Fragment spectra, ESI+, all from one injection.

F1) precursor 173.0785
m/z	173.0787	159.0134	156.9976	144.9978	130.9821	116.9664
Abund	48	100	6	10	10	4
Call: Unassigned. Eluted at 24.4 min.

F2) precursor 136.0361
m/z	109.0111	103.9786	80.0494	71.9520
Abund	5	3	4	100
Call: Not annotated. Eluted at 24.9 min.

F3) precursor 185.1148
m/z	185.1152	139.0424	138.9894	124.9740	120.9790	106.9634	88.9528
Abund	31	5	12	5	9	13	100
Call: Not annotated. Eluted at 24.8 min.

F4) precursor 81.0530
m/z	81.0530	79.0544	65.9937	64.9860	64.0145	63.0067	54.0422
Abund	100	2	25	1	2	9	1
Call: Unassigned. Eluted at 24.6 min.

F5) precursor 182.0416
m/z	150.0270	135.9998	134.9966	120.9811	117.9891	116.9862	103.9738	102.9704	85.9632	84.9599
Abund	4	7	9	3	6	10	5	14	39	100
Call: Not annotated. Eluted at 25.0 min.

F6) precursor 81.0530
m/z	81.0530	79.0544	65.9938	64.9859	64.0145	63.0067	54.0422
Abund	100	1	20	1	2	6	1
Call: Unassigned. Eluted at 23.6 min.

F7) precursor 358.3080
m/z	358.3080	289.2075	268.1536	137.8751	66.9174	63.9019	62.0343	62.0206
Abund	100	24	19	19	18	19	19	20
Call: Not annotated. Eluted at 23.6 min.

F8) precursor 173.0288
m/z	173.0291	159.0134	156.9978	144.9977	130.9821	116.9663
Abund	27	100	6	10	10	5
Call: Unassigned. Eluted at 24.8 min.

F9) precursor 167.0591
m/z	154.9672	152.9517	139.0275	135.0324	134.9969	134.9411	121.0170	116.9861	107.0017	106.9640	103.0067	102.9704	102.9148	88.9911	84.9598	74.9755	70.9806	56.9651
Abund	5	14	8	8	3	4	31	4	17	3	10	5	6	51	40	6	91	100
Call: Not annotated. Eluted at 24.6 min.

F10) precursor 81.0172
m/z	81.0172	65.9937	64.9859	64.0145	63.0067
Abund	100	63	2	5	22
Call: Not annotated. Eluted at 25.0 min.

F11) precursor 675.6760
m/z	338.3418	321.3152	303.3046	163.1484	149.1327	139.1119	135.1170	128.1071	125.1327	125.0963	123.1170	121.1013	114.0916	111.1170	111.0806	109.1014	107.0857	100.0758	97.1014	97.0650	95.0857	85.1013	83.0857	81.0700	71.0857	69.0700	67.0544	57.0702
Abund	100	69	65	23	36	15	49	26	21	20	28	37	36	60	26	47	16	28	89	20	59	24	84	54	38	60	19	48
ann	C22H44NO+	C22H41O+	C22H39+	C12H19+	C11H17+	C9H15O+	C10H15+	C7H14NO+	C9H17+	C8H13O+	C9H15+	C9H13+	C6H12NO+	C8H15+	C7H11O+	C8H13+	C8H11+	C5H10NO+	C7H13+	C6H9O+	C7H11+	C6H13+	C6H11+	C6H9+	C5H11+	C5H9+	C5H7+	C4H9+
Call: Ion formula C44H87N2O2+; adduct and structure open. Class: Fatty Acyls. Confidence 0.99. Eluted at 23.5 min.

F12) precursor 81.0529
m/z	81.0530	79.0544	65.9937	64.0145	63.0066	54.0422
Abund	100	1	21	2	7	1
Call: No annotation. Eluted at 23.4 min.

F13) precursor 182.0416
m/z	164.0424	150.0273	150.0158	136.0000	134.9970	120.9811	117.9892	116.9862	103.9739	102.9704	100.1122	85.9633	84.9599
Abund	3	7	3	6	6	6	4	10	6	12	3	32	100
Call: No confident match or formula. Eluted at 24.6 min.

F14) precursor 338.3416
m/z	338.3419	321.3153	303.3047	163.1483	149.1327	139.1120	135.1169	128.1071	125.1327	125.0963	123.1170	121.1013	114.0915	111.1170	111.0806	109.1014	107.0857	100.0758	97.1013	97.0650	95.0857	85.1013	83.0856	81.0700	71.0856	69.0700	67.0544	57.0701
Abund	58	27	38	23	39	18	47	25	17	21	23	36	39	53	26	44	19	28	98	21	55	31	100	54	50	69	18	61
ann	C22H44NO+ (precursor)	C22H41O+ loss of NH3	C22H39+ loss of H2O + NH3	C12H19+ loss of C10H25NO	C11H17+ loss of C11H27NO	C9H15O+ loss of C13H29N	C10H15+	C7H14NO+	C9H17+	C8H13O+	C9H15+	C9H13+	C6H12NO+	C8H15+	C7H11O+	C8H13+	C8H11+	C5H10NO+	C7H13+	C6H9O+	C7H11+	C6H13+	C6H11+	C6H9+	C5H11+	C5H9+	C5H7+	C4H9+
Call: Ion formula C22H44NO+; adduct and structure open. Class: Fatty Acyls. May be an in-source fragment. Confidence 1.00. Eluted at 23.8 min.

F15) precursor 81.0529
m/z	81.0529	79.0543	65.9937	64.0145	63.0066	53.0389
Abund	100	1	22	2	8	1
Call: Unassigned. Eluted at 24.0 min.

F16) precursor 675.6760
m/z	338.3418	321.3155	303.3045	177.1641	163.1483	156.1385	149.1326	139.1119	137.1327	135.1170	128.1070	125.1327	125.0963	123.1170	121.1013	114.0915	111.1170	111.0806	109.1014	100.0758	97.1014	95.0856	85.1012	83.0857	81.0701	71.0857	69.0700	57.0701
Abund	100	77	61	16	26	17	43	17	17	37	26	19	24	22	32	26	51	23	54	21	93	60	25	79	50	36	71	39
ann	C22H44NO+	C22H41O+	C22H39+	C13H21+	C12H19+	C9H18NO+	C11H17+	C9H15O+	C10H17+	C10H15+	C7H14NO+	C9H17+	C8H13O+	C9H15+	C9H13+	C6H12NO+	C8H15+	C7H11O+	C8H13+	C5H10NO+	C7H13+	C7H11+	C6H13+	C6H11+	C6H9+	C5H11+	C5H9+	C4H9+
Call: Ion formula C44H87N2O2+; adduct and structure open. Confidence 0.99. Eluted at 23.8 min.

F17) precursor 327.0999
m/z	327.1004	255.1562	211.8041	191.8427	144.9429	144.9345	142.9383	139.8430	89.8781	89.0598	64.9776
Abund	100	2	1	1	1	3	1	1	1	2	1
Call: Not annotated. Eluted at 23.9 min.

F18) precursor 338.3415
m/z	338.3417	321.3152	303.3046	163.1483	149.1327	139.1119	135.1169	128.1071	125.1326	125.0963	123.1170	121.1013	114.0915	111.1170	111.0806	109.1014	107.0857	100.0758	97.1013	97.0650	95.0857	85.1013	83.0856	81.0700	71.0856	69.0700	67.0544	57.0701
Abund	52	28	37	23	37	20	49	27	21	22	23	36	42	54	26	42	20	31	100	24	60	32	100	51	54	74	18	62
ann	C22H44NO+ (precursor)	C22H41O+ loss of NH3	C22H39+ loss of H2O + NH3	C12H19+ loss of C10H25NO	C11H17+ loss of C11H27NO	C9H15O+ loss of C13H29N	C10H15+	C7H14NO+	C9H17+	C8H13O+	C9H15+	C9H13+	C6H12NO+	C8H15+	C7H11O+	C8H13+	C8H11+	C5H10NO+	C7H13+	C6H9O+	C7H11+	C6H13+	C6H11+	C6H9+	C5H11+	C5H9+	C5H7+	C4H9+
Call: Ion formula C22H44NO+; adduct and structure open. May be an in-source fragment. Confidence 1.00. Eluted at 23.6 min.

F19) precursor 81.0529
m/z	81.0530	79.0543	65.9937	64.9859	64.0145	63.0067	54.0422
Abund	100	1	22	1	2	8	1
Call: No annotation. Eluted at 24.2 min.

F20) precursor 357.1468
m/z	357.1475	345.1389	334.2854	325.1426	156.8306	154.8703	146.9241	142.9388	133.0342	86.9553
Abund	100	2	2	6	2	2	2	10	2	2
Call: No annotation. Eluted at 24.2 min.

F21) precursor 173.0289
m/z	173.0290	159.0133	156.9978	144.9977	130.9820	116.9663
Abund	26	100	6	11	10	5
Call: Unknown. Eluted at 25.1 min.

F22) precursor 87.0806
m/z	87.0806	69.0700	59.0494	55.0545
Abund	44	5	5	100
ann	C5H11O+ (precursor)	C5H9+ loss of H2O	C3H7O+ loss of C2H4	C4H7+ loss of CH4O
Call: Ion C5H11O+, likely [M+H]+ of C5H10O; structure open. Class: Organooxygen compounds. Confidence 1.00. Eluted at 24.2 min.
Possible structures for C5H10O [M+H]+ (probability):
- 0.06 Pentanal, CCCCC=O
- 0.05 2-Pentanone, CCCC(C)=O
- 0.05 Isovaleraldehyde, CC(C)CC=O
- 0.84 none of these

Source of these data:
MS platform: Q Exactive HF
Material: river surface water
Extract: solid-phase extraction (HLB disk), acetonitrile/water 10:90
Setting: river, Luxembourg monitoring
Method: LC-HRMS Q Exactive HF, positive mode
Project: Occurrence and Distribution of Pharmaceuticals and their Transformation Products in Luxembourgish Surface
